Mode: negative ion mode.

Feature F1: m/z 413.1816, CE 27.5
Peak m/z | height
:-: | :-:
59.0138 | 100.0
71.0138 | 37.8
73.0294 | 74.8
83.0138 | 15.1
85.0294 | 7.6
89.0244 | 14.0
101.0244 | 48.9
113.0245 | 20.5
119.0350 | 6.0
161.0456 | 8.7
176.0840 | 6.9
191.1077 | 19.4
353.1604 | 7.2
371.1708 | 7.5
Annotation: Likely formula C20H30O9 ([M-H]-, ion C20H29O9-).
Peak formulas, by exact mass: 371.1708 C18H27O8- loss of C2H2O; 353.1604 C18H25O7- loss of C2H4O2; 191.1077 C12H15O2-; 161.0456 C6H9O5-; 119.0350 C4H7O4-; 113.0245 C5H5O3-; 101.0244 C4H5O3-; 89.0244 C3H5O3-; 85.0294 C4H5O2-; 83.0138 C4H3O2-; 73.0294 C3H5O2-; 71.0138 C3H3O2-; 59.0138 C2H3O2-

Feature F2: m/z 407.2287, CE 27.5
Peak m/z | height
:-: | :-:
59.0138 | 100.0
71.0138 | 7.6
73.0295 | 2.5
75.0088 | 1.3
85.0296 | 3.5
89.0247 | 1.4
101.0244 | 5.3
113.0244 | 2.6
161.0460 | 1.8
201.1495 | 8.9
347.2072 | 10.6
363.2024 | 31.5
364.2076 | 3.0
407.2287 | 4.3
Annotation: Ion formula probably C19H35O9-.
Peak formulas, by exact mass: 407.2287 C19H35O9- precursor; 363.2024 C17H31O8- loss of C2H4O; 347.2072 C17H31O7- loss of C2H4O2; 201.1495 C11H21O3-; 101.0244 C4H5O3-; 71.0138 C3H3O2-; 59.0138 C2H3O2-

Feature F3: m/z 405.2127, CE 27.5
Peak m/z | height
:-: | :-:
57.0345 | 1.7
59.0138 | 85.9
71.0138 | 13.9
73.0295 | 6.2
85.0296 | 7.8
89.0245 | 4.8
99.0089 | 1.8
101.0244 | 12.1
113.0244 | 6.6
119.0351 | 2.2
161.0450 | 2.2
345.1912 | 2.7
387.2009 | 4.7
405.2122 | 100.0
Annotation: Likely formula C19H34O9 ([M-H]-, ion C19H33O9-).
Peak formulas, by exact mass: 405.2122 C19H33O9- precursor; 113.0244 C5H5O3-; 101.0244 C4H5O3-; 89.0245 C3H5O3-; 85.0296 C4H5O2-; 73.0295 C3H5O2-; 71.0138 C3H3O2-; 59.0138 C2H3O2-

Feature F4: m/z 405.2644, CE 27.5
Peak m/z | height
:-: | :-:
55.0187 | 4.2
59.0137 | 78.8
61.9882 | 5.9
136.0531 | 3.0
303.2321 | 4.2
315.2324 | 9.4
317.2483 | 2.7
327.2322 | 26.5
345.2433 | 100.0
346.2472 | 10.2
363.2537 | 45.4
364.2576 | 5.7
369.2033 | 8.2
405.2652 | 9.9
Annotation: Composition C24H37O5-; not identified further.
Peak formulas, by exact mass: 405.2652 C24H37O5- precursor; 363.2537 C22H35O4- loss of C2H2O; 345.2433 C22H33O3- loss of C2H4O2; 327.2322 C22H31O2- loss of C2H6O3; 315.2324 C21H31O2- loss of C3H6O3; 303.2321 C20H31O2-; 59.0137 C2H3O2-; 55.0187 C3H3O-

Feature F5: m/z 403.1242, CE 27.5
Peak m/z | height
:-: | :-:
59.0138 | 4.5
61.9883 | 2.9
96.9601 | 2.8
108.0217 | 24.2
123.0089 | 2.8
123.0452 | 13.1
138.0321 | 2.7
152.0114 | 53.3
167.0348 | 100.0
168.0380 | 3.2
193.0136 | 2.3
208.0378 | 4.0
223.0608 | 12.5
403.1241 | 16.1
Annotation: Likely formula C17H24O11 ([M-H]-, ion C17H23O11-). Class: Tannins.
Peak formulas, by exact mass: 403.1241 C17H23O11- precursor; 223.0608 C11H11O5-; 167.0348 C8H7O4-; 152.0114 C7H4O4-•; 123.0452 C7H7O2-; 108.0217 C6H4O2-•; 59.0138 C2H3O2-
Candidates for C17H24O11 [M-H]-, with the chance of each: COc1cc(C(=O)OCC(O)COC2OC(CO)C(O)C(O)C2O)ccc1O (in silico) (0.10); COc1cc(C(=O)OCC(CO)OC2OC(CO)C(O)C(O)C2O)ccc1O (in silico) (0.04); other (0.86)

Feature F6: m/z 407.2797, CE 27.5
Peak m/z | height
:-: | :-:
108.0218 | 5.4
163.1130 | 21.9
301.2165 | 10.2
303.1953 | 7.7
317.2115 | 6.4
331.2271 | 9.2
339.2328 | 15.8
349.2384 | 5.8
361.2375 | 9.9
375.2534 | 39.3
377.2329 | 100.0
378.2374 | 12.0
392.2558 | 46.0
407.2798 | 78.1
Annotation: Likely formula C24H40O5 ([M-H]-, ion C24H39O5-).
Peak formulas, by exact mass: 407.2798 C24H39O5- precursor; 392.2558 C23H36O5-•; 377.2329 C22H33O5- loss of C2H6; 375.2534 C23H35O4- loss of CH4O; 361.2375 C22H33O4- loss of C2H6O; 349.2384 C21H33O4- loss of C3H6O; 339.2328 C23H31O2- loss of CH8O3; 331.2271 C21H31O3- loss of C3H8O2; 317.2115 C20H29O3- loss of C4H10O2; 301.2165 C20H29O2-; 163.1130 C11H15O-

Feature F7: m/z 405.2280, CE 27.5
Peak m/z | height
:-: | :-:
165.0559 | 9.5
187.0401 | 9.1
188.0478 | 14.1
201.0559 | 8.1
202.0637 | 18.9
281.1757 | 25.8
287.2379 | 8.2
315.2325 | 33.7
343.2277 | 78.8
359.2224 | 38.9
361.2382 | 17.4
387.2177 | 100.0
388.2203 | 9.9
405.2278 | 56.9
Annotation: Composition C23H33O6-; not identified further.
Peak formulas, by exact mass: 405.2278 C23H33O6- precursor; 387.2177 C23H31O5- loss of H2O; 361.2382 C22H33O4- loss of CO2; 359.2224 C22H31O4- loss of CH2O2; 343.2277 C22H31O3- loss of CH2O3; 315.2325 C21H31O2- loss of C2H2O4; 287.2379 C20H31O-; 281.1757 C16H25O4-; 202.0637 C12H10O3-•; 201.0559 C12H9O3-; 188.0478 C11H8O3-•; 187.0401 C11H7O3-; 165.0559 C9H9O3-

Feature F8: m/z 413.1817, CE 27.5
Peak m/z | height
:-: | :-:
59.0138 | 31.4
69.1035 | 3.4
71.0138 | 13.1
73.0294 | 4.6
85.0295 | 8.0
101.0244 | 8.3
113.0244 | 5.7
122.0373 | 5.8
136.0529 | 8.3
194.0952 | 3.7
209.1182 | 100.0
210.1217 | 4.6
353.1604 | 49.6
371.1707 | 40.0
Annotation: Composition C20H29O9-; not identified further.
Peak formulas, by exact mass: 371.1707 C18H27O8- loss of C2H2O; 353.1604 C18H25O7- loss of C2H4O2; 209.1182 C12H17O3-; 113.0244 C5H5O3-; 101.0244 C4H5O3-; 85.0295 C4H5O2-; 73.0294 C3H5O2-; 71.0138 C3H3O2-; 59.0138 C2H3O2-

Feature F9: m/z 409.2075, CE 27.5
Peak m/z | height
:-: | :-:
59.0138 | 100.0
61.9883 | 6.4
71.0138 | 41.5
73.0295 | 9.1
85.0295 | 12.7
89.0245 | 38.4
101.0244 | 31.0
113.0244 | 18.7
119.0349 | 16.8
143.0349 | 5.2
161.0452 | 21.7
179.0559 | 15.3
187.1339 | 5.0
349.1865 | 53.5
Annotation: Composition C18H33O10-; not identified further.
Peak formulas, by exact mass: 349.1865 C16H29O8- loss of C2H4O2; 187.1339 C10H19O3-; 179.0559 C6H11O6-; 161.0452 C6H9O5-; 143.0349 C6H7O4-; 119.0349 C4H7O4-; 113.0244 C5H5O3-; 101.0244 C4H5O3-; 89.0245 C3H5O3-; 85.0295 C4H5O2-; 73.0295 C3H5O2-; 71.0138 C3H3O2-; 59.0138 C2H3O2-

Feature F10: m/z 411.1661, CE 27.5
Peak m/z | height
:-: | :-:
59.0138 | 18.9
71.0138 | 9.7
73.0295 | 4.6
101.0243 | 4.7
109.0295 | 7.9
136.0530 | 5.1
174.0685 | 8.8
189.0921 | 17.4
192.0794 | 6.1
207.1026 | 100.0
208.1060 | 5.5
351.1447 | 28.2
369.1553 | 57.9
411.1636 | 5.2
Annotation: Composition C20H27O9-; not identified further.
Peak formulas, by exact mass: 411.1636 C20H27O9- precursor; 369.1553 C18H25O8- loss of C2H2O; 351.1447 C18H23O7- loss of C2H4O2; 207.1026 C12H15O3-; 189.0921 C12H13O2-; 109.0295 C6H5O2-; 101.0243 C4H5O3-; 73.0295 C3H5O2-; 71.0138 C3H3O2-; 59.0138 C2H3O2-

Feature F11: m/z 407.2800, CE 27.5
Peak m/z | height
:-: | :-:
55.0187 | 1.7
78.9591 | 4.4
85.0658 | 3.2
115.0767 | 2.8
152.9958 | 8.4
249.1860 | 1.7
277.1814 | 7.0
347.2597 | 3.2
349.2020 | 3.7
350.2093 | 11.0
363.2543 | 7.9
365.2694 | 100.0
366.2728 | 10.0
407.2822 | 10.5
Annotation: Likely formula C24H40O5 ([M-H]-, ion C24H39O5-).
Peak formulas, by exact mass: 407.2822 C24H39O5- precursor; 365.2694 C22H37O4- loss of C2H2O; 363.2543 C22H35O4- loss of C2H4O; 350.2093 C20H30O5-•; 277.1814 C17H25O3-

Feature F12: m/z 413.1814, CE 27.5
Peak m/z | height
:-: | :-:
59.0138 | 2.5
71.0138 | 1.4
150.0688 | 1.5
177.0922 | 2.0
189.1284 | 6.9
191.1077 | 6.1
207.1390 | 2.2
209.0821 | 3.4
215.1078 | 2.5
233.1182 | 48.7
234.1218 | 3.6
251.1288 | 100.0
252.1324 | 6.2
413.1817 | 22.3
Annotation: Likely formula C20H30O9 ([M-H]-, ion C20H29O9-).
Peak formulas, by exact mass: 413.1817 C20H29O9- precursor; 251.1288 C14H19O4-; 233.1182 C14H17O3-; 191.1077 C12H15O2-; 189.1284 C13H17O-

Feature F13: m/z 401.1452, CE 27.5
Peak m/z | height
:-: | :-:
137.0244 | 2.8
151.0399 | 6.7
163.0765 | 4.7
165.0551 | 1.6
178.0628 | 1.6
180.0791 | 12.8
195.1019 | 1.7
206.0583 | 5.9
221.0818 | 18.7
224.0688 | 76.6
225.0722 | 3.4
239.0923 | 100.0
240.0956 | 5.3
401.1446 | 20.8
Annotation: Likely formula C18H26O10 ([M-H]-, ion C18H25O10-).
Peak formulas, by exact mass: 401.1446 C18H25O10- precursor; 239.0923 C12H15O5-; 224.0688 C11H12O5-•; 221.0818 C12H13O4-; 180.0791 C10H12O3-•; 163.0765 C10H11O2-; 151.0399 C8H7O3-

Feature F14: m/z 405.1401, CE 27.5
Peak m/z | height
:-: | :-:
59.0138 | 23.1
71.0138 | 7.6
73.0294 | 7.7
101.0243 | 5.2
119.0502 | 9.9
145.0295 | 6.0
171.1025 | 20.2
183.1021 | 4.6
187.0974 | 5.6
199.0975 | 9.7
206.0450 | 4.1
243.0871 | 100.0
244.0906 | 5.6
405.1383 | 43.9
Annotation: Likely formula C17H26O11 ([M-H]-, ion C17H25O11-).
Peak formulas, by exact mass: 405.1383 C17H25O11- precursor; 243.0871 C11H15O6-; 199.0975 C10H15O4-; 187.0974 C9H15O4-; 183.1021 C10H15O3-; 171.1025 C9H15O3-; 145.0295 C9H5O2-; 119.0502 C8H7O-; 101.0243 C4H5O3-; 73.0294 C3H5O2-; 71.0138 C3H3O2-; 59.0138 C2H3O2-

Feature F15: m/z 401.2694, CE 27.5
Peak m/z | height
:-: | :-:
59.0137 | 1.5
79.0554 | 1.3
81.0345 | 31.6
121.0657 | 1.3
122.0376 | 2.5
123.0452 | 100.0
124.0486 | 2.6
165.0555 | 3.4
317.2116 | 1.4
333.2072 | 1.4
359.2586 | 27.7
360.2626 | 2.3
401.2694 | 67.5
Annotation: Likely formula C25H38O4 ([M-H]-, ion C25H37O4-).
Peak formulas, by exact mass: 401.2694 C25H37O4- precursor; 359.2586 C23H35O3- loss of C2H2O; 123.0452 C7H7O2-; 81.0345 C5H5O-

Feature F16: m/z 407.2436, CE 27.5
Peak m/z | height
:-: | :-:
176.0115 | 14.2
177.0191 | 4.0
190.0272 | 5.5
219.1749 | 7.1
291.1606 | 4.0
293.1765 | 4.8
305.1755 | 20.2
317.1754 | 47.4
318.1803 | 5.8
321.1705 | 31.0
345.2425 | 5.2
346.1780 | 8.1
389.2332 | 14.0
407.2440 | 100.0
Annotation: Composition C23H35O6-; not identified further.
Peak formulas, by exact mass: 407.2440 C23H35O6- precursor; 389.2332 C23H33O5- loss of H2O; 346.1780 C20H26O5-•; 321.1705 C18H25O5- loss of C5H10O; 317.1754 C19H25O4- loss of C4H10O2; 305.1755 C18H25O4-; 293.1765 C17H25O4-; 291.1606 C17H23O4-; 219.1749 C15H23O-; 190.0272 C10H6O4-•; 177.0191 C9H5O4-

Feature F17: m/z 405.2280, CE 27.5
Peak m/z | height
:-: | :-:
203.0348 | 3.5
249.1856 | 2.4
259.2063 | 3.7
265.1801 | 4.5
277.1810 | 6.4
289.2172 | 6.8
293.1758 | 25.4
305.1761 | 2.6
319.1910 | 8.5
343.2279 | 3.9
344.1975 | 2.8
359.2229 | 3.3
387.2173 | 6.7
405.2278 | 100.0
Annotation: Composition C23H33O6-; not identified further.
Peak formulas, by exact mass: 405.2278 C23H33O6- precursor; 387.2173 C23H31O5- loss of H2O; 359.2229 C22H31O4- loss of CH2O2; 343.2279 C22H31O3- loss of CH2O3; 319.1910 C19H27O4- loss of C4H6O2; 305.1761 C18H25O4-; 293.1758 C17H25O4-; 289.2172 C19H29O2-; 277.1810 C17H25O3-; 265.1801 C16H25O3-; 259.2063 C18H27O-; 249.1856 C16H25O2-; 203.0348 C11H7O4-

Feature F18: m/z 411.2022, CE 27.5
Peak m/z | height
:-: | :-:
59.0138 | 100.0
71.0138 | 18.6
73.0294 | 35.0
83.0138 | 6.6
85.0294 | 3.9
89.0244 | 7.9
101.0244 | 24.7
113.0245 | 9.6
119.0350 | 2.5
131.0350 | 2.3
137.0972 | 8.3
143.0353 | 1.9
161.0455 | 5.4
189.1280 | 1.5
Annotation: Likely formula C21H32O8 ([M-H]-, ion C21H31O8-).
Peak formulas, by exact mass: 161.0455 C6H9O5-; 137.0972 C9H13O-; 113.0245 C5H5O3-; 101.0244 C4H5O3-; 89.0244 C3H5O3-; 83.0138 C4H3O2-; 73.0294 C3H5O2-; 71.0138 C3H3O2-; 59.0138 C2H3O2-
Candidates for C21H32O8 [M-H]-, with the chance of each: CC(=O)OCC1OC(OC(C)C=CC2C(C)=CC(=O)CC2(C)C)C(O)C(O)C1O (0.29); CC(=O)OC1C(OC(C)C=CC2C(C)=CC(=O)CC2(C)C)OC(CO)C(O)C1O (in silico) (0.03); other (0.68)

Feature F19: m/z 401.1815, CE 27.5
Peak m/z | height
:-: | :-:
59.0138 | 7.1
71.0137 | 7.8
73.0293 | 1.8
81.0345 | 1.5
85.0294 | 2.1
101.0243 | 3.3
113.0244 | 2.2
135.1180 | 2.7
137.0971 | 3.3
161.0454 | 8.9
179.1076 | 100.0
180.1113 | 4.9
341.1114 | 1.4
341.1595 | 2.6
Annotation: Composition C19H29O9-; not identified further.
Peak formulas, by exact mass: 179.1076 C11H15O2-; 161.0454 C6H9O5-; 71.0137 C3H3O2-; 59.0138 C2H3O2-

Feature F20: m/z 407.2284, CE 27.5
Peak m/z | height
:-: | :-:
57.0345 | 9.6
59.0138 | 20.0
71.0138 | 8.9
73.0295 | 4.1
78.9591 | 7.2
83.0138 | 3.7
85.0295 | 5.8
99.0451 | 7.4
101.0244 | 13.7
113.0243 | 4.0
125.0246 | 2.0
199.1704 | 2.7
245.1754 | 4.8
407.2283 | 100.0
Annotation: Ion formula probably C19H35O9-.
Peak formulas, by exact mass: 407.2283 C19H35O9- precursor; 245.1754 C13H25O4-; 199.1704 C12H23O2-; 125.0246 C6H5O3-; 113.0243 C5H5O3-; 101.0244 C4H5O3-; 99.0451 C5H7O2-; 85.0295 C4H5O2-; 83.0138 C4H3O2-; 73.0295 C3H5O2-; 71.0138 C3H3O2-; 59.0138 C2H3O2-; 57.0345 C3H5O-

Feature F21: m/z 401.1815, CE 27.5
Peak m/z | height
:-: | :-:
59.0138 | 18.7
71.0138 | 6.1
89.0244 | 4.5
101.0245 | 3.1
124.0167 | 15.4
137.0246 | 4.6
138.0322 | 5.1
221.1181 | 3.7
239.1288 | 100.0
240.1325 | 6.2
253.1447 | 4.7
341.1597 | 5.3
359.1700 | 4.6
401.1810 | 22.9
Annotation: Likely formula C19H30O9 ([M-H]-, ion C19H29O9-).
Peak formulas, by exact mass: 401.1810 C19H29O9- precursor; 341.1597 C17H25O7- loss of C2H4O2; 253.1447 C14H21O4-; 239.1288 C13H19O4-; 137.0246 C7H5O3-; 124.0167 C6H4O3-•; 89.0244 C3H5O3-; 71.0138 C3H3O2-; 59.0138 C2H3O2-

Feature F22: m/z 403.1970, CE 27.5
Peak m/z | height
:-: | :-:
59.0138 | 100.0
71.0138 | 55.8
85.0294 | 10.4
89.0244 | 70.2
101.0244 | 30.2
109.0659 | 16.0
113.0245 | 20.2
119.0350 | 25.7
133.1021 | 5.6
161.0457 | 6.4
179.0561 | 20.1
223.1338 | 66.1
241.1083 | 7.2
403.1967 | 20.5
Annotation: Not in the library, but it fragments like a known compound (CC1=C(COC2OC(CO)C(O)C(O)C2O)C(C(CO)C(=O)O)CC1) offset by +42.0470 = +C3H6. Formula C19H32O9, [M-H]-. The formula is firmer than the structure.
Peak formulas, by exact mass: 403.1967 C19H31O9- precursor; 223.1338 C13H19O3-; 179.0561 C6H11O6-; 161.0457 C6H9O5-; 119.0350 C4H7O4-; 113.0245 C5H5O3-; 101.0244 C4H5O3-; 89.0244 C3H5O3-; 85.0294 C4H5O2-; 71.0138 C3H3O2-; 59.0138 C2H3O2-

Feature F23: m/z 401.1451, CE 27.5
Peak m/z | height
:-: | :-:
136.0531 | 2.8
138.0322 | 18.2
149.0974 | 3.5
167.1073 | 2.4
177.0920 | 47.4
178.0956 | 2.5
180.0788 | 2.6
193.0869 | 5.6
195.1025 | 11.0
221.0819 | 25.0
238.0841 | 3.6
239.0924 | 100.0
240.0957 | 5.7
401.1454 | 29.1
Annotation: Likely formula C18H26O10 ([M-H]-, ion C18H25O10-).
Peak formulas, by exact mass: 401.1454 C18H25O10- precursor; 239.0924 C12H15O5-; 221.0819 C12H13O4-; 195.1025 C11H15O3-; 193.0869 C11H13O3-; 177.0920 C11H13O2-; 138.0322 C7H6O3-•

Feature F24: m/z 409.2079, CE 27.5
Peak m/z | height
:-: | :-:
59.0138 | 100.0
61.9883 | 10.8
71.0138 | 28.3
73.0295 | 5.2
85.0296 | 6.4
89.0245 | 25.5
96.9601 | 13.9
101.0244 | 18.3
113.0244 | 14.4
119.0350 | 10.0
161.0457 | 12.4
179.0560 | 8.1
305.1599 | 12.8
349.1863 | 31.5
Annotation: Composition C18H33O10-; not identified further.
Peak formulas, by exact mass: 349.1863 C16H29O8- loss of C2H4O2; 305.1599 C14H25O7-; 179.0560 C6H11O6-; 161.0457 C6H9O5-; 119.0350 C4H7O4-; 113.0244 C5H5O3-; 101.0244 C4H5O3-; 89.0245 C3H5O3-; 85.0296 C4H5O2-; 73.0295 C3H5O2-; 71.0138 C3H3O2-; 59.0138 C2H3O2-

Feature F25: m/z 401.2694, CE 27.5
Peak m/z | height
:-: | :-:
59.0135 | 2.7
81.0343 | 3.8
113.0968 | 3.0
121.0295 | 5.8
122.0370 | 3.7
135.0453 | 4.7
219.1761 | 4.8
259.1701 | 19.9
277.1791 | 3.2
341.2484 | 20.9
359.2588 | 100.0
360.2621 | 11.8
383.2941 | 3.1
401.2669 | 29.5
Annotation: Composition C25H37O4-; not identified further.
Peak formulas, by exact mass: 401.2669 C25H37O4- precursor; 359.2588 C23H35O3- loss of C2H2O; 341.2484 C23H33O2- loss of C2H4O2; 259.1701 C17H23O2-; 219.1761 C15H23O-; 135.0453 C8H7O2-; 121.0295 C7H5O2-

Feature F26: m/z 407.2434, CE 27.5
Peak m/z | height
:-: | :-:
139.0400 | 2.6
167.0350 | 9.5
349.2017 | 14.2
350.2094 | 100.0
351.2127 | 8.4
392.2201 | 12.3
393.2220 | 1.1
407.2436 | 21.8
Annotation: Composition C23H35O6-; not identified further.
Peak formulas, by exact mass: 407.2436 C23H35O6- precursor; 392.2201 C22H32O6-•; 350.2094 C20H30O5-•; 349.2017 C20H29O5- loss of C3H6O; 167.0350 C8H7O4-

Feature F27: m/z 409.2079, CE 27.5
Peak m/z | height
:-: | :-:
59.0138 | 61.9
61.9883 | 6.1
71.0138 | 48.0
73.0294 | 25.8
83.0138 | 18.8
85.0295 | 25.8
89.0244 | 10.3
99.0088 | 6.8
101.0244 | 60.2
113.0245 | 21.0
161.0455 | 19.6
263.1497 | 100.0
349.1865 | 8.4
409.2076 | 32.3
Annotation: Composition C18H33O10-; not identified further.
Peak formulas, by exact mass: 409.2076 C18H33O10- precursor; 349.1865 C16H29O8- loss of C2H4O2; 263.1497 C12H23O6-; 161.0455 C6H9O5-; 113.0245 C5H5O3-; 101.0244 C4H5O3-; 99.0088 C4H3O3-; 89.0244 C3H5O3-; 85.0295 C4H5O2-; 83.0138 C4H3O2-; 73.0294 C3H5O2-; 71.0138 C3H3O2-; 59.0138 C2H3O2-

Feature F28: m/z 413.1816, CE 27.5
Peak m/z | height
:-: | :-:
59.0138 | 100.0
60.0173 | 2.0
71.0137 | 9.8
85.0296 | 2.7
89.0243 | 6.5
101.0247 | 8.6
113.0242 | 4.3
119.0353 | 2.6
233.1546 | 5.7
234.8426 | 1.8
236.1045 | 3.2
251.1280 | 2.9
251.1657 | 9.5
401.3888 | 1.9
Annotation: Composition C20H29O9-; not identified further.
Peak formulas, by exact mass: 251.1657 C15H23O3-; 233.1546 C15H21O2-; 113.0242 C5H5O3-; 101.0247 C4H5O3-; 89.0243 C3H5O3-; 71.0137 C3H3O2-; 59.0138 C2H3O2-

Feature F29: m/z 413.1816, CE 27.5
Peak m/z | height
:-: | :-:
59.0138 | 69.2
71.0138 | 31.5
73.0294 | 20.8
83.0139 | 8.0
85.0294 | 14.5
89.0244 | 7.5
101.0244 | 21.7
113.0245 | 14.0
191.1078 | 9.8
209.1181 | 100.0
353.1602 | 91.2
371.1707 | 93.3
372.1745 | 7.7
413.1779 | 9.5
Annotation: Composition C20H29O9-; not identified further.
Peak formulas, by exact mass: 413.1779 C20H29O9- precursor; 371.1707 C18H27O8- loss of C2H2O; 353.1602 C18H25O7- loss of C2H4O2; 209.1181 C12H17O3-; 191.1078 C12H15O2-; 113.0245 C5H5O3-; 101.0244 C4H5O3-; 89.0244 C3H5O3-; 85.0294 C4H5O2-; 83.0139 C4H3O2-; 73.0294 C3H5O2-; 71.0138 C3H3O2-; 59.0138 C2H3O2-

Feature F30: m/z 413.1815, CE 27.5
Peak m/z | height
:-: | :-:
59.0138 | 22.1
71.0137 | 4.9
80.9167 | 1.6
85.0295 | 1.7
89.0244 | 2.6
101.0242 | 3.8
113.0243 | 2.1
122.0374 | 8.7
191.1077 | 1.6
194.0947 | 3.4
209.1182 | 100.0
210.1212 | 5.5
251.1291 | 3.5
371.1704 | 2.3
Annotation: Likely formula C20H30O9 ([M-H]-, ion C20H29O9-).
Peak formulas, by exact mass: 209.1182 C12H17O3-; 71.0137 C3H3O2-; 59.0138 C2H3O2-

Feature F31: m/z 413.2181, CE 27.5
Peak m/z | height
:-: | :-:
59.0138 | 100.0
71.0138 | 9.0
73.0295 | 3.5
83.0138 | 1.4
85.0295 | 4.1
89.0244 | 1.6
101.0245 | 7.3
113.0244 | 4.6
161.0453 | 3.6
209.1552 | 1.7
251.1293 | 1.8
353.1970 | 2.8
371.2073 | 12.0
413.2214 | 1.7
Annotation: Likely formula C21H34O8 ([M-H]-, ion C21H33O8-).
Peak formulas, by exact mass: 413.2214 C21H33O8- precursor; 371.2073 C19H31O7- loss of C2H2O; 113.0244 C5H5O3-; 101.0245 C4H5O3-; 85.0295 C4H5O2-; 71.0138 C3H3O2-; 59.0138 C2H3O2-
Candidates for C21H34O8 [M-H]-, with the chance of each: CC(=O)OC1C(OC(C)CCC2C(C)=CC(=O)CC2(C)C)OC(CO)C(O)C1O (in silico) (0.10); other (0.90)

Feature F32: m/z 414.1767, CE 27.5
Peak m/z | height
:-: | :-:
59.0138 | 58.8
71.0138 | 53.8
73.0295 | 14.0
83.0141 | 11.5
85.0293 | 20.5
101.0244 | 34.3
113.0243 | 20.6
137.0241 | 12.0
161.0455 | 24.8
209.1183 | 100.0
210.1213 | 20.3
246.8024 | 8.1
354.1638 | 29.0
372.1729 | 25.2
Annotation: Composition C19H28NO9-; not identified further.
Peak formulas, by exact mass: 209.1183 C12H17O3-; 161.0455 C6H9O5-; 137.0241 C7H5O3-; 113.0243 C5H5O3-; 101.0244 C4H5O3-; 85.0293 C4H5O2-; 83.0141 C4H3O2-; 73.0295 C3H5O2-; 71.0138 C3H3O2-; 59.0138 C2H3O2-

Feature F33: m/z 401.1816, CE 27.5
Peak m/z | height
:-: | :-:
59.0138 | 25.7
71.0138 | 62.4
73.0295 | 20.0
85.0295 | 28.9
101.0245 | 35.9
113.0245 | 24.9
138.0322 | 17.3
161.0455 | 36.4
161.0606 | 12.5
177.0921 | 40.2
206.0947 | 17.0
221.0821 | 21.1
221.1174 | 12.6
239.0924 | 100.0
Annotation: Likely formula C19H30O9 ([M-H]-, ion C19H29O9-).
Peak formulas, by exact mass: 239.0924 C12H15O5-; 221.0821 C12H13O4-; 206.0947 C12H14O3-•; 177.0921 C11H13O2-; 161.0606 C10H9O2-; 161.0455 C6H9O5-; 138.0322 C7H6O3-•; 113.0245 C5H5O3-; 101.0245 C4H5O3-; 85.0295 C4H5O2-; 73.0295 C3H5O2-; 71.0138 C3H3O2-; 59.0138 C2H3O2-

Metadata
Species named by the depositors: Ardisia japonica
Acquired on: Q Exactive
Study: Reference metabolome of Ardisia japonica, several tissues, redundant spectra removed
